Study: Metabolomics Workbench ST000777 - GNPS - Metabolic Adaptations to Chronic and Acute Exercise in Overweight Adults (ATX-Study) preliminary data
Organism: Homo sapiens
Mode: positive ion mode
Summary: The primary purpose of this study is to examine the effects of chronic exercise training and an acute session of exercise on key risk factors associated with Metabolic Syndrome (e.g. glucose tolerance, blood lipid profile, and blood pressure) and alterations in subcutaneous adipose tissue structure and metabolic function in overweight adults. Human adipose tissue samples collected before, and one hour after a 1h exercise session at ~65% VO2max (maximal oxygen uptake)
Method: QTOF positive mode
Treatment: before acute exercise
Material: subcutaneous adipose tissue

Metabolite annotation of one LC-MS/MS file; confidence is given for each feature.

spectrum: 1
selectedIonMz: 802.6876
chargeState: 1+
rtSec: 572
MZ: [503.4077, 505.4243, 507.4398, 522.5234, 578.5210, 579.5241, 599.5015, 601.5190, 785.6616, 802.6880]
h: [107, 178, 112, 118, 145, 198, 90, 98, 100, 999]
Composition C50H92NO6+; not identified further. Class: Glycerolipids.
Peak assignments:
  503.4077: C32H55O4+
  505.4243: C32H57O4+
  507.4398: C32H59O4+
  522.5234: C34H68NO2+
  599.5015: C39H67O4+
  601.5190: C39H69O4+
  785.6616: C50H89O6+ (NH3 lost)
  802.6880: precursor

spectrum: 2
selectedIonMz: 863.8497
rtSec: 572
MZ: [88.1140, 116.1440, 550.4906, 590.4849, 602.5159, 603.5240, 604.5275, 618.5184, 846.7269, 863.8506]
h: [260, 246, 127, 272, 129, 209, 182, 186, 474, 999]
No confident match or formula.

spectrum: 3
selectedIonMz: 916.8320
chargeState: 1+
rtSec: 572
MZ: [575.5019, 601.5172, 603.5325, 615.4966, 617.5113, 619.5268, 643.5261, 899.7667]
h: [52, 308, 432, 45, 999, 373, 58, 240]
Likely formula C58H106O6 ([M+NH4]+, ion C58H110NO6+). Class: Glycerolipids.
Peak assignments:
  575.5019: C37H67O4+
  601.5172: C39H69O4+
  603.5325: C39H71O4+
  617.5113: C39H69O5+
  619.5268: C39H71O5+

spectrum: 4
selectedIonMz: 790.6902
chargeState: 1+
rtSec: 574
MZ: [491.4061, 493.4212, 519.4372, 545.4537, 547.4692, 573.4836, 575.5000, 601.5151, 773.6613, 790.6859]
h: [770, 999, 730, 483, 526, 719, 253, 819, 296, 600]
triacylglycerol; TG 46:3; C49H88O6; [M+NH4]+. Only the total of carbons and double bonds is known.
Peak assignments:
  545.4537: C35H61O4+
  547.4692: C35H63O4+
  575.5000: C37H67O4+
  601.5151: C39H69O4+ (C10H23NO2 lost)
  773.6613: C49H89O6+ (NH3 lost)
  790.6859: precursor

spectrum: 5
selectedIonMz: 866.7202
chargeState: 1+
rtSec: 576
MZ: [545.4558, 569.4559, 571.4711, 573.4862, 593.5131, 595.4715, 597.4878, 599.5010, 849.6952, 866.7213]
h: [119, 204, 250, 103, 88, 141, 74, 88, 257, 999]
Level 3: TG 52:7 | C55H92O6 | [M+NH4]+. Sum composition; the individual chains are not resolved.
Peak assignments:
  545.4558: C35H61O4+
  569.4559: C37H61O4+
  571.4711: C37H63O4+
  573.4862: C37H65O4+
  593.5131: C37H69O5+
  595.4715: C39H63O4+
  597.4878: C39H65O4+
  599.5010: C39H67O4+
  849.6952: C55H93O6+ (NH3 lost)
  866.7213: precursor
